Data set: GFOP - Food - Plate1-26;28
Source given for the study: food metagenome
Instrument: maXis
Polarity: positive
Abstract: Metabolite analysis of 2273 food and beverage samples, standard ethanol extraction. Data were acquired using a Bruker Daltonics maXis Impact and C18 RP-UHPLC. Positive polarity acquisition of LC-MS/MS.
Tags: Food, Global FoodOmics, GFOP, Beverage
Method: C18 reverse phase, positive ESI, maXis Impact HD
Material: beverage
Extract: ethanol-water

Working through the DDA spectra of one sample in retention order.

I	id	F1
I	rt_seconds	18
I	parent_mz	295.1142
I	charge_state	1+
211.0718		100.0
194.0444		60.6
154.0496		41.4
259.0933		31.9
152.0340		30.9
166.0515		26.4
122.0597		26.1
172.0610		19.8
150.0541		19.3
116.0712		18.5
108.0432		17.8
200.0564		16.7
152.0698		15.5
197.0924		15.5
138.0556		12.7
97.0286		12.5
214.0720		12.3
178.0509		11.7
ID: Likely formula C10H18N2O8 ([M+H]+, ion C10H19N2O8+). (p = 0.99).
Candidates for C10H18N2O8 [M+H]+, with the chance of each: NC(=O)CC(NC(C=O)C(O)C(O)C(O)CO)C(=O)O (in silico): 0.15; Fructose-asparagine, NC(=O)CC(NCC(=O)C(O)C(O)C(O)CO)C(=O)O: 0.12; NC(=O)CC(NCC1(O)OCC(O)C(O)C1O)C(=O)O: 0.05; other: 0.68
Annotated peaks: 97.0286 C5H5O2+ (loss of C5H14N2O6); 116.0712 C5H10NO2+ (loss of C5H9NO6); 122.0597 C7H8NO+ (loss of C3H11NO7); 138.0556 C7H8NO2+ (loss of C3H11NO6); 150.0541 C8H8NO2+ (loss of C2H11NO6); 152.0340 C7H6NO3+ (loss of C3H13NO5); 152.0698 C8H10NO2+ (loss of C2H9NO6); 154.0496 C7H8NO3+ (loss of C3H11NO5); 172.0610 C7H10NO4+ (loss of C3H9NO4); 178.0509 C9H8NO3+ (loss of CH11NO5); 194.0444 C9H8NO4+ (loss of CH11NO4); 197.0924 C9H13N2O3+ (loss of CH6O5); 200.0564 C8H10NO5+ (loss of C2H9NO3); 211.0718 C9H11N2O4+ (loss of CH8O4); 214.0720 C9H12NO5+ (loss of CH7NO3); 259.0933 C10H15N2O6+ (loss of 2 H2O)

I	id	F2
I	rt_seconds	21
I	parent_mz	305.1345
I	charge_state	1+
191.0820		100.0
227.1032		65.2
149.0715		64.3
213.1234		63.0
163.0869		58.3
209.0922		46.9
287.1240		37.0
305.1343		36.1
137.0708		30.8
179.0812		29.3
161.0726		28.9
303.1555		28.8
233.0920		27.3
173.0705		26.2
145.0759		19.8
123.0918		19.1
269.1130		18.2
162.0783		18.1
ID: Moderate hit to Deoxyfructosazine, OCC(O)C(O)Cc1cnc(C(O)C(O)C(O)CO)cn1; C12H20N2O7 as [M+H]+. The formula is firmer than the structure. Class: Diazines.
Annotated peaks: 137.0708 C7H9N2O+ (loss of C5H12O6); 145.0759 C9H9N2+ (loss of C3H12O7); 149.0715 C8H9N2O+ (loss of C4H12O6); 162.0783 C9H10N2O+•; 163.0869 C9H11N2O+ (loss of C3H10O6); 173.0705 C10H9N2O+ (loss of C2H12O6); 179.0812 C9H11N2O2+ (loss of C3H10O5); 191.0820 C10H11N2O2+ (loss of C2H10O5); 209.0922 C10H13N2O3+ (loss of C2H8O4); 227.1032 C10H15N2O4+ (loss of C2H6O3); 233.0920 C12H13N2O3+ (loss of H8O4); 269.1130 C12H17N2O5+ (loss of 2 H2O); 287.1240 C12H19N2O6+ (loss of H2O); 305.1343 C12H21N2O7+ (precursor)

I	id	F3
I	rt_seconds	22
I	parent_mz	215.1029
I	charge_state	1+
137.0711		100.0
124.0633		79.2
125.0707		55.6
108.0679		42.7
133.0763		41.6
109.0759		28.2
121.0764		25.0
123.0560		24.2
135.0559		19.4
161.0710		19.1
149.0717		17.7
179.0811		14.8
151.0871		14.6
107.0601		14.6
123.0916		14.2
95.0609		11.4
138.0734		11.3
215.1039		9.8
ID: Likely formula C9H14N2O4 ([M+H]+, ion C9H15N2O4+). Class: Diazines. (p = 1.00).
Candidates for C9H14N2O4 [M+H]+, with the chance of each: 1-(6-methylpyrazin-2-yl)butane-1,2,3,4-tetrol, Cc1cncc(C(O)C(O)C(O)CO)n1: 0.21; 1-(5-methylpyrazin-2-yl)butane-1,2,3,4-tetrol, Cc1cnc(C(O)C(O)C(O)CO)cn1: 0.11; other: 0.68
Annotated peaks: 95.0609 C5H7N2+ (loss of C4H8O4); 107.0601 C6H7N2+ (loss of C3H8O4); 108.0679 C6H8N2+•; 109.0759 C6H9N2+ (loss of C3H6O4); 121.0764 C7H9N2+ (loss of C2H6O4); 123.0560 C6H7N2O+ (loss of C3H8O3); 123.0916 C7H11N2+ (loss of C2H4O4); 124.0633 C6H8N2O+•; 125.0707 C6H9N2O+ (loss of C3H6O3); 133.0763 C8H9N2+ (loss of CH6O4); 135.0559 C7H7N2O+ (loss of C2H8O3); 137.0711 C7H9N2O+ (loss of C2H6O3); 149.0717 C8H9N2O+ (loss of CH6O3); 151.0871 C8H11N2O+ (loss of CH2O2 + H2O); 161.0710 C9H9N2O+ (loss of 3 H2O); 179.0811 C9H11N2O2+ (loss of 2 H2O); 215.1039 C9H15N2O4+ (precursor)
